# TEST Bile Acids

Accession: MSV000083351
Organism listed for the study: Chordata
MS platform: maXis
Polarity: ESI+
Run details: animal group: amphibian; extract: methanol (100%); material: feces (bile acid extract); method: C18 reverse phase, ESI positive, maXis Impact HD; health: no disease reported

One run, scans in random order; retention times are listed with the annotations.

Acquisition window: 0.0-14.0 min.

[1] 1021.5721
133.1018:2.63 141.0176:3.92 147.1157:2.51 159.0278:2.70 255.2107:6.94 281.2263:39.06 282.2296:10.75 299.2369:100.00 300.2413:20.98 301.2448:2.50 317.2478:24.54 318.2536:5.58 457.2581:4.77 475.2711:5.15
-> Composition C54H85O18+; not identified further. Likely class: Steroids and steroid derivatives. Retention time: 217 s.
Peak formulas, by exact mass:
457.2581 = C27H37O6+
317.2478 = C21H33O2+
299.2369 = C21H31O+
281.2263 = C21H29+
255.2107 = C19H27+

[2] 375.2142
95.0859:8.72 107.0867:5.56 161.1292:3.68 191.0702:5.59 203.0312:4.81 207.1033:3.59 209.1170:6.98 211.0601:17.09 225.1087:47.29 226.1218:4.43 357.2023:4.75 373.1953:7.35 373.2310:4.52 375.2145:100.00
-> Composition C20H32NaO5+; not identified further. Retention time: 327 s.
Structure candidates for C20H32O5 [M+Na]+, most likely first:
PGI2, CCCCCC(O)C=CC1C(O)CC2OC(=CCCCC(=O)O)CC21 (0.28)
Thromboxane A2, CCCCCC(O)C=CC1OC2CC(O2)C1CC=CCCCC(=O)O (0.07)
none of these (0.65)
Peak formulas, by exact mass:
375.2145 = C20H32NaO5+ (precursor)
357.2023 = C20H30NaO4+
225.1087 = C10H18NaO4+
211.0601 = C10H11O5+
209.1170 = C12H17O3+
203.0312 = C9H8NaO4+
191.0702 = C11H11O3+
95.0859 = C7H11+

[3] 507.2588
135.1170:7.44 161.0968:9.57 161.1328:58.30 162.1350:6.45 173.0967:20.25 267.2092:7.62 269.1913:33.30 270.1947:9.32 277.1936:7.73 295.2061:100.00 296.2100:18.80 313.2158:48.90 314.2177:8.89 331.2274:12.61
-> Composition C27H39O9+; not identified further. Likely class: Steroids and steroid derivatives. Retention time: 233 s.
Peak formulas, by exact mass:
331.2274 = C21H31O3+
313.2158 = C21H29O2+
295.2061 = C21H27O+
173.0967 = C12H13O+
161.1328 = C12H17+
161.0968 = C11H13O+
135.1170 = C10H15+

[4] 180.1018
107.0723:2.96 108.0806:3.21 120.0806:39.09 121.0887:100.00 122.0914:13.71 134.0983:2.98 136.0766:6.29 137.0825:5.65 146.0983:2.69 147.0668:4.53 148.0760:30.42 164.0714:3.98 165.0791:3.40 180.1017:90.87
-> Likely formula C10H13NO2 ([M+H]+, ion C10H14NO2+). Retention time: 16 s.
Peak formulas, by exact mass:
180.1017 = C10H14NO2+ (precursor)
148.0760 = C9H10NO+
136.0766 = C8H10NO+
121.0887 = C8H11N+•
120.0806 = C8H10N+

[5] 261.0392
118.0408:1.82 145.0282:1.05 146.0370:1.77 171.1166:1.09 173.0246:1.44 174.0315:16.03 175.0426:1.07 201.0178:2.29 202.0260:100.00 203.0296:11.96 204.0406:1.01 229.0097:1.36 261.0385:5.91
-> Composition C13H9O6+; not identified further. Retention time: 223 s.
Peak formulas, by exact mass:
261.0385 = C13H9O6+ (precursor)
202.0260 = C11H6O4+•
174.0315 = C10H6O3+•

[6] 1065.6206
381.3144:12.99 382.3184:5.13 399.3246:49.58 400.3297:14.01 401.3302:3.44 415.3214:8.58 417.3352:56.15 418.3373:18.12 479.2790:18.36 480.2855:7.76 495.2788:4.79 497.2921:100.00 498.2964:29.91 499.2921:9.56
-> Composition C54H97O16S2+; not identified further. Likely class: Steroids and steroid derivatives. Retention time: 284 s.
Structure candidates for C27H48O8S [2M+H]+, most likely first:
5b-Cyprinol sulfate, CC(CCCC(CO)COS(=O)(=O)O)C1CCC2C3C(O)CC4CC(O)CCC4(C)C3CC(O)C12C (0.24)
CC(CCCC(CO)COS(=O)(=O)O)C1CCC2C3C(O)CC4CC(O)CCC4(C)C3C(O)CC12C (0.07)
CC(CCCC(C)(O)COS(=O)(=O)O)C1CCC2C3C(O)CC4CC(O)CCC4(C)C3CC(O)C12C (0.03)
none of these (0.66)
Peak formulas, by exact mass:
497.2921 = C27H45O6S+
417.3352 = C27H45O3+
415.3214 = C27H43O3+
399.3246 = C27H43O2+
381.3144 = C27H41O+

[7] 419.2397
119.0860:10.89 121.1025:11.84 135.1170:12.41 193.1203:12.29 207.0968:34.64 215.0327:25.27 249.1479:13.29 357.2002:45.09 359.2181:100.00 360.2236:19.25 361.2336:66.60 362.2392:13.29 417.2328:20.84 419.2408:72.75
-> Likely formula C22H36O6 ([M+Na]+, ion C22H36NaO6+). Retention time: 308 s.
Peak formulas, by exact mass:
419.2408 = C22H36NaO6+ (precursor)
361.2336 = C20H34NaO4+
359.2181 = C20H32NaO4+
249.1479 = C15H21O3+
193.1203 = C10H18NaO2+
135.1170 = C10H15+
119.0860 = C9H11+

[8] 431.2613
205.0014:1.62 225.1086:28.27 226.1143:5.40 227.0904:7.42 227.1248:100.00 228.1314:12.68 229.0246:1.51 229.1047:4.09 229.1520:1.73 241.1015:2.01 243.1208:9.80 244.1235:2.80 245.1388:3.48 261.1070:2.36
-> Composition C20H40NaO8+; not identified further. Retention time: 25 s.
Peak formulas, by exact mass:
243.1208 = C10H20NaO5+
229.1047 = C9H18NaO5+
227.1248 = C10H20NaO4+
227.0904 = C11H15O5+
225.1086 = C10H18NaO4+

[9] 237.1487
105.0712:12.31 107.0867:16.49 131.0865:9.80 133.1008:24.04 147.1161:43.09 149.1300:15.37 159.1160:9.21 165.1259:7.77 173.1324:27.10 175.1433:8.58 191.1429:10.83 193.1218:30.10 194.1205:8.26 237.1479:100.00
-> Composition C14H21O3+; not identified further. Retention time: 255 s.
Peak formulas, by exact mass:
237.1479 = C14H21O3+ (precursor)
193.1218 = C12H17O2+
191.1429 = C13H19O+
173.1324 = C13H17+
159.1160 = C12H15+
147.1161 = C11H15+
133.1008 = C10H13+

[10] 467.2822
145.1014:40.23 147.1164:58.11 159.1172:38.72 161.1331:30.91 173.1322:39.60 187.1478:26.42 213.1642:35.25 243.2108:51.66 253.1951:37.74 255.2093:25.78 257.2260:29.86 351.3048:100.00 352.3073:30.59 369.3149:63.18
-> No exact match. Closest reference: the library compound, CC(CCC(CCO)OS(=O)(=O)O)C1CCC2C3C(O)CC4CC(O)CCC4(C)C3CC(O)C12C ([M+H-2H2O]+ 483.2775), shifted by -15.9949 (-O). That gives C26H43O5S+. The link is tentative. Retention time: 301 s.
Peak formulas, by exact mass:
369.3149 = C26H41O+
257.2260 = C19H29+
253.1951 = C19H25+
243.2108 = C18H27+
213.1642 = C16H21+
187.1478 = C14H19+
173.1322 = C13H17+
161.1331 = C12H17+
159.1172 = C12H15+
147.1164 = C11H15+
145.1014 = C11H13+

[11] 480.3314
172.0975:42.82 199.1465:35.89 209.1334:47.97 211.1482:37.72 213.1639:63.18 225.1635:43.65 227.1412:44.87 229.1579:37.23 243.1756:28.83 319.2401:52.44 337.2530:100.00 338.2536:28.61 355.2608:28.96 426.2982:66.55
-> [M+H]+ of C27H45NO6: Ala-CA, CC(NC(=O)CCC(C)C1CCC2C3C(O)CC4CC(O)CCC4(C)C3CC(O)C12C)C(=O)O, or an isomer much like it. Retention time: 288 s.
Structure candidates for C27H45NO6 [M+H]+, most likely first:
Ala-CA, CC(NC(=O)CCC(C)C1CCC2C3C(O)CC4CC(O)CCC4(C)C3CC(O)C12C)C(=O)O (0.21)
CC(CCC(=O)NCCC(=O)O)C1CCC2C3C(O)CC4CC(O)CCC4(C)C3CC(O)C12C (0.09)
Cholylsarcosine, CC(CCC(=O)N(C)CC(=O)O)C1CCC2C3C(O)CC4CC(O)CCC4(C)C3CC(O)C12C (0.04)
none of these (0.66)
Peak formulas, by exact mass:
426.2982 = C24H42O6+•
337.2530 = C24H33O+
229.1579 = C16H21O+
225.1635 = C17H21+
213.1639 = C16H21+
211.1482 = C16H19+
172.0975 = C8H14NO3+

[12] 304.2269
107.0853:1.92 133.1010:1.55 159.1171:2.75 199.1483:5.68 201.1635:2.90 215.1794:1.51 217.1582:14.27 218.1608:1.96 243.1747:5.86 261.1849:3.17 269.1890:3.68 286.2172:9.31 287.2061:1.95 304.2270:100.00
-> Composition C19H30NO2+; not identified further. Retention time: 202 s.
Peak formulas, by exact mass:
304.2270 = C19H30NO2+ (precursor)
286.2172 = C19H28NO+
269.1890 = C19H25O+
261.1849 = C17H25O2+
243.1747 = C17H23O+
217.1582 = C15H21O+
215.1794 = C16H23+
201.1635 = C15H21+
199.1483 = C15H19+
159.1171 = C12H15+
133.1010 = C10H13+
107.0853 = C8H11+

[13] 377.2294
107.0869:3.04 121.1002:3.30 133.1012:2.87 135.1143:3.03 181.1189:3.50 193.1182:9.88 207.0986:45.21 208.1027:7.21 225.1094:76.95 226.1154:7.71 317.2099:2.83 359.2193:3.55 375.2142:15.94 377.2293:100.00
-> Likely formula C20H34O5 ([M+Na]+, ion C20H34NaO5+). Retention time: 302 s.
Peak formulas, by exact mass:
377.2293 = C20H34NaO5+ (precursor)
359.2193 = C20H32NaO4+
225.1094 = C10H18NaO4+
207.0986 = C10H16NaO3+
181.1189 = C9H18NaO2+
121.1002 = C9H13+

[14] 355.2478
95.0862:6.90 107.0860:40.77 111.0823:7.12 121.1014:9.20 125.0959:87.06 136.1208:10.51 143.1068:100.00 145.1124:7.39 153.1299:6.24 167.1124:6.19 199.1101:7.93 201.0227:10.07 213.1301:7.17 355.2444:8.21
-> Composition C20H35O5+; not identified further. Retention time: 247 s.
Peak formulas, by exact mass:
355.2444 = C20H35O5+ (precursor)
143.1068 = C8H15O2+
125.0959 = C8H13O+
121.1014 = C9H13+
107.0860 = C8H11+
95.0862 = C7H11+

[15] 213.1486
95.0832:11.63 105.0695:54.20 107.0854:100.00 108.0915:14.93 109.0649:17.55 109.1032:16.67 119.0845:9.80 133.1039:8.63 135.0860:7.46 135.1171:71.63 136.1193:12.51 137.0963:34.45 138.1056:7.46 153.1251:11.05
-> Composition C12H21O3+; not identified further. Retention time: 197 s.
Peak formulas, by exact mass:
137.0963 = C9H13O+
135.1171 = C10H15+
119.0845 = C9H11+
109.0649 = C7H9O+
107.0854 = C8H11+
105.0695 = C8H9+

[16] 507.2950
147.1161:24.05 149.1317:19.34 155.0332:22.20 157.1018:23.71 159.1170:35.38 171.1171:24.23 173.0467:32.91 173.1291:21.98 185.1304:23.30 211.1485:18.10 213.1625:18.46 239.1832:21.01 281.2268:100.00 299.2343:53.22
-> Composition C28H43O8+; not identified further. Retention time: 241 s.
Peak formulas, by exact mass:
281.2268 = C21H29+
211.1485 = C16H19+
171.1171 = C13H15+
159.1170 = C12H15+
157.1018 = C12H13+
155.0332 = C7H7O4+
149.1317 = C11H17+
147.1161 = C11H15+

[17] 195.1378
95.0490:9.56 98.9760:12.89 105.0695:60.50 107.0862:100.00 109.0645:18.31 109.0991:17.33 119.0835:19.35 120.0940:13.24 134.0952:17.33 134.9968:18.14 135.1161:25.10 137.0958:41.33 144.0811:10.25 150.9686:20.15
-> Composition C12H19O2+; not identified further. This ion alone may not settle the call. Retention time: 196 s.
Peak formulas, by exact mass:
137.0958 = C9H13O+
135.1161 = C10H15+
120.0940 = C9H12+•
109.0645 = C7H9O+
107.0862 = C8H11+
105.0695 = C8H9+
95.0490 = C6H7O+

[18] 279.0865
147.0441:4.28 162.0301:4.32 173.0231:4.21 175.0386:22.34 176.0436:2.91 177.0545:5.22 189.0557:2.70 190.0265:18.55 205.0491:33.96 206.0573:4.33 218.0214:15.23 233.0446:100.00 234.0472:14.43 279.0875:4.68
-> Likely formula C14H14O6 ([M+H]+, ion C14H15O6+). Retention time: 244 s.
Peak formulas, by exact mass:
279.0875 = C14H15O6+ (precursor)
233.0446 = C12H9O5+
218.0214 = C11H6O5+•
205.0491 = C11H9O4+
190.0265 = C10H6O4+•
177.0545 = C10H9O3+
175.0386 = C10H7O3+
147.0441 = C9H7O2+

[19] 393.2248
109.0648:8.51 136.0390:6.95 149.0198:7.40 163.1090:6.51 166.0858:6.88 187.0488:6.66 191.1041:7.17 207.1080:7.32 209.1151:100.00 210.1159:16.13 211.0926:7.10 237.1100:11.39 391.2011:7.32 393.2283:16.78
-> Composition C20H34NaO6+; not identified further. Retention time: 178 s.
Peak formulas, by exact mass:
393.2283 = C20H34NaO6+ (precursor)
237.1100 = C11H18NaO4+
209.1151 = C10H18NaO3+
191.1041 = C10H16NaO2+
163.1090 = C9H16NaO+
109.0648 = C7H9O+

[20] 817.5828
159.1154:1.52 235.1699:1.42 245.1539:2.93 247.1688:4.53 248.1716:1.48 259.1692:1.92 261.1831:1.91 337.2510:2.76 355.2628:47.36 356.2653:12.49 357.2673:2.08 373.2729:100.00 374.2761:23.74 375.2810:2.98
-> Composition C48H81O10+; not identified further. Retention time: 295 s.
Structure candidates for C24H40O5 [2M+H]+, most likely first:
cholic acid, CC(CCC(=O)O)C1CCC2C3C(O)CC4CC(O)CCC4(C)C3CC(O)C12C (0.30)
none of these (0.70)
Peak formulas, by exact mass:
373.2729 = C24H37O3+
355.2628 = C24H35O2+
247.1688 = C16H23O2+

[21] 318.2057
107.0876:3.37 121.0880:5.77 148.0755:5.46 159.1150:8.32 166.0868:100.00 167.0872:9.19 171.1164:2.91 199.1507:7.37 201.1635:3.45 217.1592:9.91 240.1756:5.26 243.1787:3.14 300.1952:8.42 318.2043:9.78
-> Composition C19H28NO3+; not identified further. Retention time: 207 s.
Peak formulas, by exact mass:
318.2043 = C19H28NO3+ (precursor)
300.1952 = C19H26NO2+
217.1592 = C15H21O+
166.0868 = C9H12NO2+
148.0755 = C9H10NO+

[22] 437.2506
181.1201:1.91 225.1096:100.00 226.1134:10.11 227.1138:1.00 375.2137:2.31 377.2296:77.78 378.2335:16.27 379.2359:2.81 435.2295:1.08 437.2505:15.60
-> Likely formula C22H38O7 ([M+Na]+, ion C22H38NaO7+). Retention time: 290 s.
Peak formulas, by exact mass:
437.2505 = C22H38NaO7+ (precursor)
377.2296 = C20H34NaO5+
225.1096 = C10H18NaO4+

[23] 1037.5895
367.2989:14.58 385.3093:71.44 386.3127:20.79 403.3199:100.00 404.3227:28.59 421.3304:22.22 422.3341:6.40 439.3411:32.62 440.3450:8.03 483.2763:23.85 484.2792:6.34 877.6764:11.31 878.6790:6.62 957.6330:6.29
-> Composition C52H93O16S2+; not identified further. Retention time: 268 s.
Peak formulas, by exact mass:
957.6330 = C52H93O13S+
421.3304 = C26H45O4+
403.3199 = C26H43O3+
385.3093 = C26H41O2+
367.2989 = C26H39O+

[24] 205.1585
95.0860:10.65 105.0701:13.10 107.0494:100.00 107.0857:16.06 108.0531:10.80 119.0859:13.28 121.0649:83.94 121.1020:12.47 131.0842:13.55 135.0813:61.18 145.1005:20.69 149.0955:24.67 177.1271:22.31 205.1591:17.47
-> Composition C14H21O+; not identified further. Retention time: 317 s.
Peak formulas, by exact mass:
205.1591 = C14H21O+ (precursor)
177.1271 = C12H17O+
149.0955 = C10H13O+
145.1005 = C11H13+
135.0813 = C9H11O+
121.1020 = C9H13+
121.0649 = C8H9O+
119.0859 = C9H11+
107.0857 = C8H11+
107.0494 = C7H7O+
105.0701 = C8H9+
95.0860 = C7H11+

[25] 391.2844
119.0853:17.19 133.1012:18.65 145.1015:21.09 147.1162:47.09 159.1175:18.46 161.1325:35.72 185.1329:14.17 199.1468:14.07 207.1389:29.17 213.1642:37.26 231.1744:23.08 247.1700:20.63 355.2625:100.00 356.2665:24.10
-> Likely formula C24H38O4 ([M+H]+, ion C24H39O4+). Retention time: 295 s.
Structure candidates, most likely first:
CC(CCC(=O)O)C1CCC2C3CC(=O)C4CC(O)CCC4(C)C3CCC12C as [M+H]+ (0.16)
3beta,7beta-Dihydroxychol-5-en-24-oic Acid, CC(CCC(=O)O)C1CCC2C3C(O)C=C4CC(O)CCC4(C)C3CCC12C as [M+H]+ (0.06)
Muricholic acid, CC(CCC(=O)O)C1CCC2C3C(O)C(O)C4CC(O)CCC4(C)C3CCC12C as [M+H-H2O]+ (0.04)
12alpha-hydroxy-3-oxo-5beta-cholan-24-oate, CC(CCC(=O)O)C1CCC2C3CCC4CC(=O)CCC4(C)C3CC(O)C12C as [M+H]+ (0.04)
none of these (0.70)
Peak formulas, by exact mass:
355.2625 = C24H35O2+
247.1700 = C16H23O2+
231.1744 = C16H23O+
213.1642 = C16H21+
185.1329 = C14H17+
161.1325 = C12H17+
159.1175 = C12H15+
147.1162 = C11H15+
145.1015 = C11H13+
133.1012 = C10H13+
119.0853 = C9H11+
